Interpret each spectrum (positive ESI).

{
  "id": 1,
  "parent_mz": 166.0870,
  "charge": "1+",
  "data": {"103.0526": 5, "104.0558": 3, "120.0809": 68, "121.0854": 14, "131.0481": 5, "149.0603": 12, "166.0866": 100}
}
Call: Best structure, with high confidence: Phenylalanine, NC(Cc1ccccc1)C(=O)O (C9H11NO2, [M+H]+). RT 0.9 min.
Possible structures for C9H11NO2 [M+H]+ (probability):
- Phenylalanine, NC(Cc1ccccc1)C(=O)O (92%)
- other (8%)
Fragment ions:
- 166.0866: precursor
- 149.0603: C9H9O2+ (loss of NH3)
- 131.0481: C9H7O+ (loss of H2O + NH3)
- 120.0809: C8H10N+ phenylalanine immonium

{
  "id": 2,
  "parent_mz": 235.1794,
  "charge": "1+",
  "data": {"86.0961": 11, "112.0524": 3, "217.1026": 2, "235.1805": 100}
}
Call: C14H23N2O+; most likely C14H22N2O as [M+H]+. No structure assigned. RT 1.1 min.
Fragment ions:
- 235.1805: precursor
- 86.0961: C5H12N+

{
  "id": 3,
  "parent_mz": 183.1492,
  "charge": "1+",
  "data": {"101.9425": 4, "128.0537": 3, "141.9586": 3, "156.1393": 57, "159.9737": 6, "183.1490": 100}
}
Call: C10H19N2O+; most likely C10H18N2O as [M+H]+. No structure assigned. RT 3.4 min.
Possible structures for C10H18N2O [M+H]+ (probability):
- 2-methyl-2-(oxolan-2-ylmethylamino)butanenitrile, CCC(C)(C#N)NCC1CCCO1 (4%)
- 2-(oxolan-2-ylmethylamino)pentanenitrile, CCCC(C#N)NCC1CCCO1 (3%)
- CN(CC1CCCO1)C(C)(C)C#N (3%)
- other (90%)
Fragment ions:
- 183.1490: precursor
- 156.1393: C9H18NO+ (loss of HCN)

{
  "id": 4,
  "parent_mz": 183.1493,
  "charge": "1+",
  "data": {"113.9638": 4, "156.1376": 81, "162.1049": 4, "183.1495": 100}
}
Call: C10H19N2O+; most likely C10H18N2O as [M+H]+. No structure assigned. RT 3.4 min.
Fragment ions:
- 183.1495: precursor
- 156.1376: C9H18NO+ (loss of HCN)

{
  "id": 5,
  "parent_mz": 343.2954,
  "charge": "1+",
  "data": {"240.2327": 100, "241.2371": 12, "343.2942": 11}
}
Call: The ion is C19H39N2O3+. Class: Carboxylic acids and derivatives. RT 4.7 min.
Fragment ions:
- 343.2942: precursor
- 240.2327: C15H30NO+

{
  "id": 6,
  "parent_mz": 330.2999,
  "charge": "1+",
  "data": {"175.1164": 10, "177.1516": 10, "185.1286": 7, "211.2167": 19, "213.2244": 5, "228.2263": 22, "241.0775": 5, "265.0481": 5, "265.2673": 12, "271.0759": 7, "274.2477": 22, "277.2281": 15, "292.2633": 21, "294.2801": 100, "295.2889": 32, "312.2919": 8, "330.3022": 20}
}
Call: The ion is C19H40NO3+. RT 5.2 min.
Possible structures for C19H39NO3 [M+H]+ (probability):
- Penaresidin A, CCC(C)C(O)CCCCCCCCCCC1NC(CO)C1O (10%)
- 3,4-dihydroxy-N-pentadecylbutanamide, CCCCCCCCCCCCCCCNC(=O)CC(O)CO (5%)
- CCCCCCCCCCCCCCC(O)CC(=O)NCCO (in silico) (4%)
- other (81%)
Fragment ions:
- 330.3022: precursor
- 294.2801: C19H36NO+ (loss of 2 H2O)
- 177.1516: C12H19N+•

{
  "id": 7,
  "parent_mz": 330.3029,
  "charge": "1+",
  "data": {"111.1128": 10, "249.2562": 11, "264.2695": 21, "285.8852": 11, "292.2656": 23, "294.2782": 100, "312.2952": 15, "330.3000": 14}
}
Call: C19H40NO3+; most likely C19H39NO3 as [M+H]+. No structure assigned. RT 5.2 min.
Fragment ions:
- 330.3000: precursor
- 294.2782: C19H36NO+ (loss of 2 H2O)
- 264.2695: C18H34N+ (loss of CH6O3)
- 249.2562: C18H33+ (loss of CH7NO3)

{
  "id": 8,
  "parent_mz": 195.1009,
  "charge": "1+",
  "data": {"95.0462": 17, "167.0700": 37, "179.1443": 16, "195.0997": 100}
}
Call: C11H15O3+; most likely C11H14O3 as [M+H]+. No structure assigned. RT 5.2 min.
Possible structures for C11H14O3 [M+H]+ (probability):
- Ethyl 4-ethoxybenzoate, CCOC(=O)c1ccc(OCC)cc1 (37%)
- ethyl 3-oxobicyclo[2.2.2]oct-4-ene-2-carboxylate, CCOC(=O)C1C(=O)C2=CCC1CC2 (21%)
- other (42%)
Fragment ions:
- 195.0997: precursor
- 167.0700: C9H11O3+ (loss of C2H4)

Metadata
Organism or sample type: Homo sapiens
Acquired on: maXis
Study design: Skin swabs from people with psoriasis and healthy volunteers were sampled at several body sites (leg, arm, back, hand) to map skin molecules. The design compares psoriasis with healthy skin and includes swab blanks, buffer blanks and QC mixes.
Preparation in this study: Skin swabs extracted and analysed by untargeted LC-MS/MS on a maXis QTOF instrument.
Clinical group: healthy
Material: skin swab
Data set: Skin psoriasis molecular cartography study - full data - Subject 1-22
